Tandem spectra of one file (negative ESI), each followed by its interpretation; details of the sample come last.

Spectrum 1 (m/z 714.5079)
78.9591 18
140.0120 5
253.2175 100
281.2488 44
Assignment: [M-H]- of PE 16:1_18:1, C39H74NO8P (rule-based lipid annotation). Observed at 1.7 min. Collision energy 77.
Annotated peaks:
78.9591 = O3P-
140.0120 = C2H7NO4P-
253.2175 = C16H29O2-
281.2488 = C18H33O2-

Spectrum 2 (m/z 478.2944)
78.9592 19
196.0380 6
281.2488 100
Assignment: Lipid: LPE 18:1 (C23H46NO7P, [M-H]-). Observed at 1.7 min. Collision energy 77.
Annotated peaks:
78.9592 = O3P-
196.0380 = C5H11NO5P-
281.2488 = C18H33O2- loss of C5H12NO5P

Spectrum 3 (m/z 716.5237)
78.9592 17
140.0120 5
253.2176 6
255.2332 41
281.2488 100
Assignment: PE 16:0_18:1, C39H76NO8P, [M-H]-; phosphatidylethanolamine by its class-specific fragments. Observed at 1.7 min. Collision energy 77.
Annotated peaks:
78.9592 = O3P-
140.0120 = C2H7NO4P-
253.2176 = C16H29O2-
255.2332 = C16H31O2-
281.2488 = C18H33O2-

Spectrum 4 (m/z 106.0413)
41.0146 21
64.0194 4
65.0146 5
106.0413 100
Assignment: The ion is C5H4N3-. (p = 1.00). Observed at 1.7 min. Collision energy 77.
Annotated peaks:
64.0194 = C4H2N- loss of CH2N2
65.0146 = C3HN2- loss of C2H3N
106.0413 = C5H4N3- (precursor)

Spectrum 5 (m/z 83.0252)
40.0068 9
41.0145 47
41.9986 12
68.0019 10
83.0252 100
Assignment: Likely formula C3H4N2O ([M-H]-, ion C3H3N2O-). (p = 0.98). Observed at 1.7 min. Collision energy 77.
Ranked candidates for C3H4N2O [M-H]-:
N-cyanoacetamide, CC(=O)NC#N (0.43)
none of these (0.57)
Annotated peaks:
41.9986 = CNO- loss of C2H3N
68.0019 = C2N2O-•
83.0252 = C3H3N2O- (precursor)

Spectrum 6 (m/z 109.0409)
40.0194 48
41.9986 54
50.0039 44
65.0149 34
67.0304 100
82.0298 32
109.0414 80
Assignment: The ion is C5H5N2O-. (p = 1.00). Observed at 1.7 min. Collision energy 77.
Annotated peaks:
40.0194 = C2H2N- loss of C3H3NO
41.9986 = CNO- loss of C4H5N
50.0039 = C3N- loss of C2H5NO
65.0149 = C3HN2- loss of C2H4O
67.0304 = C3H3N2- loss of C2H2O
82.0298 = C4H4NO- loss of HCN
109.0414 = C5H5N2O- (precursor)

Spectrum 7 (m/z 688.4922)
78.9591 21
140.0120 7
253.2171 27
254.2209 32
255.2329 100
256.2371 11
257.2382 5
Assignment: Lipid: PE 16:0_16:1 (C37H72NO8P, [M-H]-). Observed at 1.8 min. Collision energy 77.
Annotated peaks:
78.9591 = O3P-
140.0120 = C2H7NO4P-
253.2171 = C16H29O2-
255.2329 = C16H31O2-

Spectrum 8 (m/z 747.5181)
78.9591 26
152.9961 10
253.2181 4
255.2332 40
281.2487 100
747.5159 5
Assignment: PG 16:0_18:1, C40H77O10P, [M-H]-; phosphatidylglycerol (or its isomer BMP) by its class-specific fragments. Observed at 1.8 min. Collision energy 77.
Annotated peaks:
78.9591 = O3P-
152.9961 = C3H6O5P-
253.2181 = C16H29O2-
255.2332 = C16H31O2-
281.2487 = C18H33O2-
747.5159 = C40H76O10P- (precursor)

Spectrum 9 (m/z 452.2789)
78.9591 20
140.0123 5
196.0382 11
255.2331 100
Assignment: Fragments are those of a lysophosphatidylethanolamine. Mass fits LPE 16:0, C21H44NO7P, as [M-H]-. Observed at 1.8 min. Collision energy 77.
Annotated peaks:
78.9591 = O3P-
140.0123 = C2H7NO4P-
196.0382 = C5H11NO5P-
255.2331 = C16H31O2- loss of C5H12NO5P

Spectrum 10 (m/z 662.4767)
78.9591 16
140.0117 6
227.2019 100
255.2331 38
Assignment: PE 14:0_16:0, C35H70NO8P, [M-H]-; phosphatidylethanolamine by its class-specific fragments. Observed at 1.8 min. Collision energy 77.
Annotated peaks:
78.9591 = O3P-
140.0117 = C2H7NO4P-
227.2019 = C14H27O2-
255.2331 = C16H31O2-

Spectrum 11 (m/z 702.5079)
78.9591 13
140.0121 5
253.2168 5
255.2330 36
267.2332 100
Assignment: Level 3: PE 16:0_17:1 | C38H74NO8P | [M-H]-. Chain lengths come from the fragments; sn-positions and double-bond positions are open. Observed at 1.8 min. Collision energy 77.
Annotated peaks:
78.9591 = O3P-
140.0121 = C2H7NO4P-
253.2168 = C16H29O2-
255.2330 = C16H31O2-
267.2332 = C17H31O2-

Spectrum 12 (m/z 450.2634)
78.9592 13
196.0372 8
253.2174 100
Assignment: Lipid LPE 16:1 (C21H42NO7P, [M-H]-); chains and positions are not fixed. (p = 0.98). Observed at 1.8 min. Collision energy 77.
Annotated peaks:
78.9592 = O3P-
253.2174 = C16H29O2- loss of C5H12NO5P

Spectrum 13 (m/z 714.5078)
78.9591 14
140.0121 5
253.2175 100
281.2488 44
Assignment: [M-H]- of PE 16:1_18:1, C39H74NO8P (rule-based lipid annotation). Observed at 1.8 min. Collision energy 77.
Annotated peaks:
78.9591 = O3P-
140.0121 = C2H7NO4P-
253.2175 = C16H29O2-
281.2488 = C18H33O2-

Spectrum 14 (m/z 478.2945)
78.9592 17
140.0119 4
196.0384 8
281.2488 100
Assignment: LPE 18:1, C23H46NO7P, [M-H]-; lysophosphatidylethanolamine by its class-specific fragments. Observed at 1.8 min. Collision energy 77.
Annotated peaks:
78.9592 = O3P-
140.0119 = C2H7NO4P-
196.0384 = C5H11NO5P-
281.2488 = C18H33O2- loss of C5H12NO5P

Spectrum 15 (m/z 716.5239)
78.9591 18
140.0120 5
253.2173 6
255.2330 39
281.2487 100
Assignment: Fragments are those of a phosphatidylethanolamine. Mass fits PE 16:0_18:1, C39H76NO8P, as [M-H]-. Observed at 1.8 min. Collision energy 77.
Annotated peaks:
78.9591 = O3P-
140.0120 = C2H7NO4P-
253.2173 = C16H29O2-
255.2330 = C16H31O2-
281.2487 = C18H33O2-

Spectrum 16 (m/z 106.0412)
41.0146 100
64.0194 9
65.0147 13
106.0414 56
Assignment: The ion is C5H4N3-. (p = 1.00). Observed at 1.8 min. Collision energy 77.
Annotated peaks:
64.0194 = C4H2N- loss of CH2N2
65.0147 = C3HN2- loss of C2H3N
106.0414 = C5H4N3- (precursor)

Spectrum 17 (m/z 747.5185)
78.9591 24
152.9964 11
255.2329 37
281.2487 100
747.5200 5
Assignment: phosphatidylglycerol (or its isomer BMP); PG 16:0_18:1; C40H77O10P; [M-H]-. Double-bond positions are not determined. Observed at 1.8 min. Collision energy 77.
Annotated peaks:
78.9591 = O3P-
152.9964 = C3H6O5P-
255.2329 = C16H31O2-
281.2487 = C18H33O2-
747.5200 = C40H76O10P- (precursor)

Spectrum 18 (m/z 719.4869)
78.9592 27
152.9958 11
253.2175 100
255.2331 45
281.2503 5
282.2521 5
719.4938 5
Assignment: phosphatidylglycerol (or its isomer BMP); PG 16:0_16:1; C38H73O10P; [M-H]-. Observed at 1.8 min. Collision energy 77.
Annotated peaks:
78.9592 = O3P-
152.9958 = C3H6O5P-
253.2175 = C16H29O2-
255.2331 = C16H31O2-
719.4938 = C38H72O10P- (precursor)

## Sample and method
Sample origin: Escherichia coli
Mass spectrometer: Thermo Orbitrap Exploris 240
Run details: material: bacterial cell pellet; dose: 4x MIC; strain: clinical isolate; time: 2 h
Data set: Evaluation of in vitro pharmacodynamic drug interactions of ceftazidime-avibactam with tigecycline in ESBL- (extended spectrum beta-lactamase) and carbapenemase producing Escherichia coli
